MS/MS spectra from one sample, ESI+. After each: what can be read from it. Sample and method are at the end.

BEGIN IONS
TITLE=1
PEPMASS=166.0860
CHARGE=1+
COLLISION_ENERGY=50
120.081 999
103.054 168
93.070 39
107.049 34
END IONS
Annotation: [M+H]+, C9H11NO2, NC(Cc1ccccc1)C(=O)O, Phenylalanine [level 2]. Retention time: 640 s.
Annotated peaks: 120.081 C8H10N+ loss of CH2O2; 107.049 C7H7O+ loss of C2H5NO; 103.054 C8H7+ loss of CH5NO2; 93.070 C7H9+ loss of C2H3NO2

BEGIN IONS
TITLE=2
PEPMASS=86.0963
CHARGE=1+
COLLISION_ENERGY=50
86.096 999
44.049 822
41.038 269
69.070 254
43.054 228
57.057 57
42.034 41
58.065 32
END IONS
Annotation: The ion is C5H12N+. Possibly formed in the source. Confidence 1.00. Retention time: 640 s.
Annotated peaks: 86.096 C5H12N+ precursor; 69.070 C5H9+ loss of NH3; 44.049 C2H6N+ loss of C3H6; 43.054 C3H7+ loss of C2H5N; 42.034 C2H4N+ loss of C3H8; 41.038 C3H5+ loss of C2H7N

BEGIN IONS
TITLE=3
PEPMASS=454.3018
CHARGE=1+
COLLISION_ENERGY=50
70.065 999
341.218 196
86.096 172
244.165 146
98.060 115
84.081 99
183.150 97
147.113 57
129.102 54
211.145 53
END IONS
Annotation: C22H40N5O5+; most likely C22H39N5O5 as [M+H]+. No structure assigned. Confidence 1.00. Retention time: 640 s.
Structure candidates for C22H39N5O5 [M+H]+, most likely first: CCC(C)C(N)C(=O)N1CCCC1C(=O)N1CCCC1C(=O)NC(CCCCN)C(=O)O (in silico) (20%); not listed (80%)
Annotated peaks: 341.218 C16H29N4O4+; 244.165 C11H22N3O3+; 183.150 C10H19N2O+; 147.113 C6H15N2O2+; 129.102 C6H13N2O+; 98.060 C5H8NO+; 86.096 C5H12N+; 84.081 C5H10N+; 70.065 C4H8N+

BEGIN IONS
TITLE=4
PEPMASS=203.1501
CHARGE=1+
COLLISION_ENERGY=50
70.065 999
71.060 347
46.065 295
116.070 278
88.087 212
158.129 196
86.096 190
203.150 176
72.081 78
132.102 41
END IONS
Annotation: C8H19N4O2+; most likely C8H18N4O2 as [M+H]+. No structure assigned. Class: Carboxylic acids and derivatives. Confidence 0.99. Retention time: 640 s.
Annotated peaks: 203.150 C8H19N4O2+ precursor; 158.129 C7H16N3O+ loss of CH3NO; 132.102 C6H14NO2+ loss of C2H5N3; 116.070 C5H10NO2+ loss of C3H9N3; 88.087 C3H10N3+; 86.096 C5H12N+; 72.081 C4H10N+; 71.060 C3H7N2+; 70.065 C4H8N+; 46.065 C2H8N+

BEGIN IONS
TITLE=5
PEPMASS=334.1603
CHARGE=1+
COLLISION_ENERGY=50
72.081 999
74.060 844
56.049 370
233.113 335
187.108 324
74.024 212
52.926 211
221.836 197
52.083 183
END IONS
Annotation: C13H24N3O7+; most likely C13H23N3O7 as [M+H]+. No structure assigned. Class: Carboxylic acids and derivatives. Confidence 0.96. Retention time: 641 s.
Structure candidates for C13H23N3O7 [M+H]+, most likely first: Thr-Asp-Val, CC(C)C(NC(=O)C(CC(=O)O)NC(=O)C(N)C(C)O)C(=O)O (41%); Thr-Val-Asp, CC(C)C(NC(=O)C(N)C(C)O)C(=O)NC(CC(=O)O)C(=O)O (6%); not listed (53%)
Annotated peaks: 233.113 C9H17N2O5+; 187.108 C8H15N2O3+; 74.060 C3H8NO+; 74.024 C2H4NO2+; 72.081 C4H10N+; 56.049 C3H6N+

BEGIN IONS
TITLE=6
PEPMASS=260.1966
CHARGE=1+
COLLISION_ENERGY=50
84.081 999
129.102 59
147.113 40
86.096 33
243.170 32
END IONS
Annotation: [M+H]+ of H-Lys-Leu-OH (C12H25N3O3); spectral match. CC(C)CC(NC(=O)C(N)CCCCN)C(=O)O Stereochemistry is not determined. Retention time: 641 s.
Annotated peaks: 243.170 C12H23N2O3+ loss of NH3; 147.113 C6H15N2O2+; 129.102 C6H13N2O+; 86.096 C5H12N+; 84.081 C5H10N+

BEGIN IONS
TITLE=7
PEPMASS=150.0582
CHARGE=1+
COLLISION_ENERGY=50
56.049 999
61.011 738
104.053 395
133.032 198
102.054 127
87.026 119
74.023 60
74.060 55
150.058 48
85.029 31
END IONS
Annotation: Methionine, C5H11NO2S, [M+H]+, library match (level 2). SMILES CSCCC(N)C(=O)O. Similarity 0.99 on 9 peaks. Retention time: 641 s.
Annotated peaks: 150.058 C5H12NO2S+ precursor; 133.032 C5H9O2S+ loss of NH3; 104.053 C4H10NS+ loss of CH2O2; 102.054 C4H8NO2+ loss of CH4S; 87.026 C4H7S+ loss of CH5NO2; 85.029 C4H5O2+ loss of CH7NS; 74.060 C3H8NO+ loss of C2H4OS; 74.023 C2H4NO2+ loss of C3H8S; 61.011 C2H5S+ loss of C3H7NO2; 56.049 C3H6N+ loss of C2H6O2S

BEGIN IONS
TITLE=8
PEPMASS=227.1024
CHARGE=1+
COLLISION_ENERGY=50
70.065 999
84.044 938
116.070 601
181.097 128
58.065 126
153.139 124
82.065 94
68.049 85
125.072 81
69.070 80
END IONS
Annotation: Formula C10H14N2O4, ion [M+H]+. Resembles PyroGlu-Pro (C1CC(C(=O)O)N(C(=O)C2CCC(=O)N2)C1) but not peak for peak; possibly an isomer. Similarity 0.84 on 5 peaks. Retention time: 641 s.
Annotated peaks: 181.097 C9H13N2O2+ loss of CH2O2; 116.070 C5H10NO2+; 84.044 C4H6NO+; 70.065 C4H8N+

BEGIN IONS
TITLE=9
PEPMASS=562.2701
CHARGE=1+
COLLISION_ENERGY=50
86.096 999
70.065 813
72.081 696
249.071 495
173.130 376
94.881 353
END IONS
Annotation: The ion is C23H40N5O11+. Confidence 0.98. Retention time: 641 s.
Annotated peaks: 249.071 C8H13N2O7+; 86.096 C5H12N+; 72.081 C4H10N+; 70.065 C4H8N+

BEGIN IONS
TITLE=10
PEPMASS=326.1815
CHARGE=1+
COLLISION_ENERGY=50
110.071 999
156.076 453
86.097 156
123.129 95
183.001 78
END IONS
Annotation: C14H24N5O4+; most likely C14H23N5O4 as [M+H]+. No structure assigned. Confidence 0.96. Retention time: 641 s.
Annotated peaks: 156.076 C6H10N3O2+; 110.071 C5H8N3+; 86.097 C5H12N+

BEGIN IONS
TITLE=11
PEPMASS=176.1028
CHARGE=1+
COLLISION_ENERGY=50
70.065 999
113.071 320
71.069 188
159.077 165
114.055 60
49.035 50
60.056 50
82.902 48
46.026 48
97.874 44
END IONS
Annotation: Best structure, with high confidence: Citrulline, NC(=O)NCCCC(N)C(=O)O (C6H13N3O3, [M+H]+). Confidence 0.92. Retention time: 641 s.
Structure candidates for C6H13N3O3 [M+H]+, most likely first: Citrulline, NC(=O)NCCCC(N)C(=O)O (92%); not listed (8%)
Annotated peaks: 159.077 C6H11N2O3+ loss of NH3; 114.055 C5H8NO2+ loss of CH6N2O; 113.071 C5H9N2O+ loss of CH5NO2; 70.065 C4H8N+

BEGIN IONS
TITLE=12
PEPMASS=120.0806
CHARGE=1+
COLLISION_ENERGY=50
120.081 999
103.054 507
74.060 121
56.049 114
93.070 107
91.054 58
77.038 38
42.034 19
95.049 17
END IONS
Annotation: The ion is C8H10N+. Possibly formed in the source. Confidence 1.00. Retention time: 642 s.
Annotated peaks: 120.081 C8H10N+ precursor; 103.054 C8H7+ loss of NH3; 93.070 C7H9+ loss of HCN; 91.054 C7H7+ loss of CH3N; 77.038 C6H5+ loss of C2H5N; 56.049 C3H6N+ loss of C5H4

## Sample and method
Source: Escherichia coli
MS platform: Thermo Orbitrap Exploris 240
Run details: time: 4 h; treatment: untreated growth control; strain: clinical isolate; material: culture supernatant
Project: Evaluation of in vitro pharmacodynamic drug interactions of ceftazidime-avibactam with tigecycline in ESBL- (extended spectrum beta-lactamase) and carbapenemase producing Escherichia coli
